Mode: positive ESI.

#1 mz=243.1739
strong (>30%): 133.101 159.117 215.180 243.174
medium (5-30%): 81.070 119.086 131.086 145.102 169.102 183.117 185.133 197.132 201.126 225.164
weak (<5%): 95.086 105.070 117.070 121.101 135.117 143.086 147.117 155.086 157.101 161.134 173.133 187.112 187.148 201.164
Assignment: Ion formula C17H23O+; adduct and structure open. Estimated probability 1.00. tR 3.8 min.
Assigned peaks: 81.070 C6H9+ loss of C11H14O | 95.086 C7H11+ loss of C10H12O | 119.086 C9H11+ loss of C8H12O | 131.086 C10H11+ loss of C7H12O | 133.101 C10H13+ loss of C7H10O | 135.117 C10H15+ loss of C7H8O | 145.102 C11H13+ loss of C6H10O | 159.117 C12H15+ loss of C5H8O | 169.102 C13H13+ loss of C4H10O | 173.133 C13H17+ loss of C4H6O | 183.117 C14H15+ loss of C3H8O | 185.133 C14H17+ loss of C3H6O | 187.148 C14H19+ loss of C3H4O | 197.132 C15H17+ loss of C2H6O | 215.180 C16H23+ loss of CO | 225.164 C17H21+ loss of H2O | 243.174 C17H23O+ (precursor)

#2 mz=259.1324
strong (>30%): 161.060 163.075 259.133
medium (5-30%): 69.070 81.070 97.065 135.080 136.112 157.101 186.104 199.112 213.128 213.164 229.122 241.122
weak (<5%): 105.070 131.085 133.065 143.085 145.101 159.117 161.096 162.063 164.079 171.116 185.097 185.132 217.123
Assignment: Ion formula C16H19O3+; adduct and structure open. Estimated probability 1.00. tR 3.7 min.
Assigned peaks: 69.070 C5H9+ loss of C11H10O3 | 81.070 C6H9+ loss of C10H10O3 | 97.065 C6H9O+ loss of C10H10O2 | 131.085 C10H11+ loss of C6H8O3 | 135.080 C9H11O+ loss of C7H8O2 | 157.101 C12H13+ loss of C4H6O3 | 161.060 C10H9O2+ loss of C6H10O | 163.075 C10H11O2+ loss of C6H8O | 171.116 C13H15+ loss of C3H4O3 | 185.132 C14H17+ loss of C2H2O3 | 199.112 C14H15O+ loss of C2H4O2 | 213.128 C15H17O+ loss of CH2O2 | 229.122 C15H17O2+ loss of CH2O | 241.122 C16H17O2+ loss of H2O | 259.133 C16H19O3+ (precursor)

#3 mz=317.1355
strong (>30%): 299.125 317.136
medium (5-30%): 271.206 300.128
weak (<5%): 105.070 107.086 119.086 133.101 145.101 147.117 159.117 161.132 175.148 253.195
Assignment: C16H22NaO5+; most likely C16H22O5 as [M+Na]+. No structure assigned. Estimated probability 0.95. tR 3.7 min.
Assigned peaks: 299.125 C16H20NaO4+ loss of H2O | 317.136 C16H22NaO5+ (precursor)

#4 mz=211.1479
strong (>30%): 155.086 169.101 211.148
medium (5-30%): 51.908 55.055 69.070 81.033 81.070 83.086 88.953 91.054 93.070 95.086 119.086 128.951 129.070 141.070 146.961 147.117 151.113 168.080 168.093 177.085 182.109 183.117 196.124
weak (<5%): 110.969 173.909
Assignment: Ion formula C16H19+; adduct and structure open. Estimated probability 0.99. tR 3.8 min.
Assigned peaks: 55.055 C4H7+ loss of C12H12 | 69.070 C5H9+ loss of C11H10 | 81.070 C6H9+ loss of C10H10 | 83.086 C6H11+ loss of C10H8 | 91.054 C7H7+ loss of C9H12 | 93.070 C7H9+ loss of C9H10 | 95.086 C7H11+ loss of C9H8 | 119.086 C9H11+ loss of C7H8 | 129.070 C10H9+ loss of C6H10 | 141.070 C11H9+ loss of C5H10 | 147.117 C11H15+ loss of C5H4 | 155.086 C12H11+ loss of C4H8 | 168.093 C13H12+• | 169.101 C13H13+ loss of C3H6 | 182.109 C14H14+• | 183.117 C14H15+ loss of C2H4 | 211.148 C16H19+ (precursor)

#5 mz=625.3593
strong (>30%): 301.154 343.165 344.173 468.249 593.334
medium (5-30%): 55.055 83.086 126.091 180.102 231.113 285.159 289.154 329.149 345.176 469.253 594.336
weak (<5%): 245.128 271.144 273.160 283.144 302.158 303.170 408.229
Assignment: C34H49N4O7+; most likely C34H48N4O7 as [M+H]+. No structure assigned. Likely class: Tetrapyrroles and derivatives. Estimated probability 0.98. tR 3.8 min.
Assigned peaks: 55.055 C4H7+ | 83.086 C6H11+ | 126.091 C7H12NO+ | 180.102 C10H14NO2+ | 231.113 C13H15N2O2+ | 285.159 C17H21N2O2+ | 289.154 C16H21N2O3+ | 301.154 C17H21N2O3+ | 329.149 C18H21N2O4+ | 343.165 C19H23N2O4+ | 344.173 C19H24N2O4+• | 408.229 C24H30N3O3+ | 468.249 C26H34N3O5+ loss of C8H15NO2 | 593.334 C33H45N4O6+ loss of CH4O

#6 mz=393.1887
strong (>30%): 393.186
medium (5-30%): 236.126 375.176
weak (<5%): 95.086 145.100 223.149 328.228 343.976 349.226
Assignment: No annotation. tR 3.7 min.

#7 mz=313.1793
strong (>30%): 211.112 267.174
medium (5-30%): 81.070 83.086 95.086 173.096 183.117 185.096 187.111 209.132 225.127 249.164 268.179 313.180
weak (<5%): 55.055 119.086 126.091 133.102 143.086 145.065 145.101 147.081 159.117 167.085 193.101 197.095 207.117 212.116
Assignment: Level 3: related to the [M+H-H2O]+ ion of 7-hydroxy-1,4a-dimethyl-9-oxo-7-propan-2-yl-2,3,4,4b,5,6,10,10a-octahydrophenanthrene-1-carboxylic acid, CC(C)C1(O)C=C2C(=O)CC3C(C)(C(=O)O)CCCC3(C)C2CC1, with -H4 (-4.0313 Da). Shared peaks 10, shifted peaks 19. Ion formula C20H25O3+. The scaffold is a hypothesis. tR 3.8 min.
Assigned peaks: 81.070 C6H9+ | 95.086 C7H11+ | 119.086 C9H11+ loss of C11H14O3 | 133.102 C10H13+ loss of C10H12O3 | 143.086 C11H11+ loss of C9H14O3 | 145.065 C10H9O+ loss of C10H16O2 | 145.101 C11H13+ loss of C9H12O3 | 147.081 C10H11O+ loss of C10H14O2 | 159.117 C12H15+ loss of C8H10O3 | 183.117 C14H15+ loss of C6H10O3 | 185.096 C13H13O+ loss of C7H12O2 | 193.101 C15H13+ loss of C5H12O3 | 197.095 C14H13O+ loss of C6H12O2 | 207.117 C16H15+ loss of C4H10O3 | 209.132 C16H17+ loss of C4H8O3 | 211.112 C15H15O+ loss of C5H10O2 | 225.127 C16H17O+ loss of C4H8O2 | 249.164 C19H21+ loss of CH2O2 + H2O | 267.174 C19H23O+ loss of CH2O2 | 313.180 C20H25O3+ (precursor)

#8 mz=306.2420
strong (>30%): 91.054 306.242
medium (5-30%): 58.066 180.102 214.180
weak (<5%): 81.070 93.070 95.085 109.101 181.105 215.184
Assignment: C19H32NO2+; most likely C19H32NO2 as [M]+. No structure assigned. Likely class: Benzene and substituted derivatives. Estimated probability 0.97. tR 3.8 min.
Chance of each structure for C19H32NO2 [M]+: 21% C[N+](C)(CCCCCCCCCC(=O)O)Cc1ccccc1 (in silico) | 79% none of these
Assigned peaks: 58.066 C3H8N+ | 91.054 C7H7+ | 180.102 C10H14NO2+ loss of C9H18 | 214.180 C12H24NO2+ loss of C7H8 | 306.242 C19H32NO2+ (precursor)

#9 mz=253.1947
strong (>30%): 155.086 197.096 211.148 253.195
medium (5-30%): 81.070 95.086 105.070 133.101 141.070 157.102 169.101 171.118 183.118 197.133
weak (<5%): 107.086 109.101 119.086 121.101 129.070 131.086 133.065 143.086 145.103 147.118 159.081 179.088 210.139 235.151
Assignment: Ion formula C19H25+; adduct and structure open. Estimated probability 1.00. tR 3.8 min.
Chance of each structure: 18% Dehydroepiandrosterone, CC12CCC3C(CC=C4CC(O)CCC43C)C1CCC2=O as [M+H-2H2O]+ | 7% C=C1CCCC2(C)c3ccc(C(C)C)cc3C(O)CC12 as [M+H-H2O]+ | 4% CC(C)c1ccc2c(c1)CCC1C(O)(CO)CCCC21C as [M+H-2H2O]+ | 4% 8-(4-propan-2-ylphenyl)tricyclo[5.2.1.02,6]decan-8-ol, CC(C)c1ccc(C2(O)CC3CC2C2CCCC32)cc1 as [M+H-H2O]+ | 67% none of these
Assigned peaks: 81.070 C6H9+ loss of C13H16 | 95.086 C7H11+ loss of C12H14 | 105.070 C8H9+ loss of C11H16 | 107.086 C8H11+ loss of C11H14 | 109.101 C8H13+ loss of C11H12 | 119.086 C9H11+ loss of C10H14 | 121.101 C9H13+ loss of C10H12 | 129.070 C10H9+ loss of C9H16 | 131.086 C10H11+ loss of C9H14 | 133.101 C10H13+ loss of C9H12 | 141.070 C11H9+ loss of C8H16 | 143.086 C11H11+ loss of C8H14 | 147.118 C11H15+ loss of C8H10 | 155.086 C12H11+ loss of C7H14 | 157.102 C12H13+ loss of C7H12 | 169.101 C13H13+ loss of C6H12 | 171.118 C13H15+ loss of C6H10 | 183.118 C14H15+ loss of C5H10 | 197.133 C15H17+ loss of C4H8 | 211.148 C16H19+ loss of C3H6 | 253.195 C19H25+ (precursor)

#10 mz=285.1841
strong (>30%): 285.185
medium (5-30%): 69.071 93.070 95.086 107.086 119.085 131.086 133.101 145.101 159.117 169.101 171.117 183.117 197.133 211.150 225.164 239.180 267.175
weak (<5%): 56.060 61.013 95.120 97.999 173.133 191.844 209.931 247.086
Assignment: Ion formula C19H25O2+; adduct and structure open. Estimated probability 1.00. tR 3.7 min.
Assigned peaks: 69.071 C5H9+ | 93.070 C7H9+ loss of C12H16O2 | 95.086 C7H11+ loss of C12H14O2 | 107.086 C8H11+ loss of C11H14O2 | 119.085 C9H11+ loss of C10H14O2 | 131.086 C10H11+ loss of C9H14O2 | 133.101 C10H13+ loss of C9H12O2 | 145.101 C11H13+ loss of C8H12O2 | 159.117 C12H15+ loss of C7H10O2 | 169.101 C13H13+ loss of C6H12O2 | 171.117 C13H15+ loss of C6H10O2 | 173.133 C13H17+ loss of C6H8O2 | 183.117 C14H15+ loss of C5H10O2 | 197.133 C15H17+ loss of C4H8O2 | 225.164 C17H21+ loss of C2H4O2 | 239.180 C18H23+ loss of CH2O2 | 267.175 C19H23O+ loss of H2O | 285.185 C19H25O2+ (precursor)

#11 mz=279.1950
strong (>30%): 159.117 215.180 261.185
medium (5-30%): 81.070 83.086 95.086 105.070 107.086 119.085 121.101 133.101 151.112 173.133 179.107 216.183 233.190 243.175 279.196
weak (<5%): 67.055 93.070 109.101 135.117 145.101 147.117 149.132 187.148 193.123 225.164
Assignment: C17H27O3+; most likely C17H26O3 as [M+H]+. No structure assigned. Estimated probability 0.76. tR 3.8 min.
Assigned peaks: 81.070 C6H9+ loss of C11H18O3 | 83.086 C6H11+ loss of C11H16O3 | 95.086 C7H11+ loss of C10H16O3 | 105.070 C8H9+ loss of C9H18O3 | 107.086 C8H11+ loss of C9H16O3 | 119.085 C9H11+ loss of C8H16O3 | 121.101 C9H13+ loss of C8H14O3 | 133.101 C10H13+ loss of C7H14O3 | 135.117 C10H15+ loss of C7H12O3 | 145.101 C11H13+ loss of C6H14O3 | 149.132 C11H17+ loss of C6H10O3 | 151.112 C10H15O+ loss of C7H12O2 | 159.117 C12H15+ loss of C5H12O3 | 173.133 C13H17+ loss of C4H10O3 | 179.107 C11H15O2+ loss of C6H12O | 187.148 C14H19+ loss of C3H8O3 | 215.180 C16H23+ loss of CH2O2 + H2O | 225.164 C17H21+ loss of 3 H2O | 233.190 C16H25O+ loss of CH2O2 | 243.175 C17H23O+ loss of 2 H2O | 261.185 C17H25O2+ loss of H2O | 279.196 C17H27O3+ (precursor)

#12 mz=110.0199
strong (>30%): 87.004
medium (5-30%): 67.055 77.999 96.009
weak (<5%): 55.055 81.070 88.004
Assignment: No confident match or formula. tR 3.7 min.

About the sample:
Sample origin: Rattus norvegicus
Acquired on: Q Exactive
Preparation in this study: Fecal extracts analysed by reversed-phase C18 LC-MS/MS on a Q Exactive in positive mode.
This injection: treatment: control diet; setting: chronic disruption of rhythms; material: feces
Project: ONR Primary - Rat - fecal
Keywords: ONR, Stool, metabolomics, sleep, GNPS
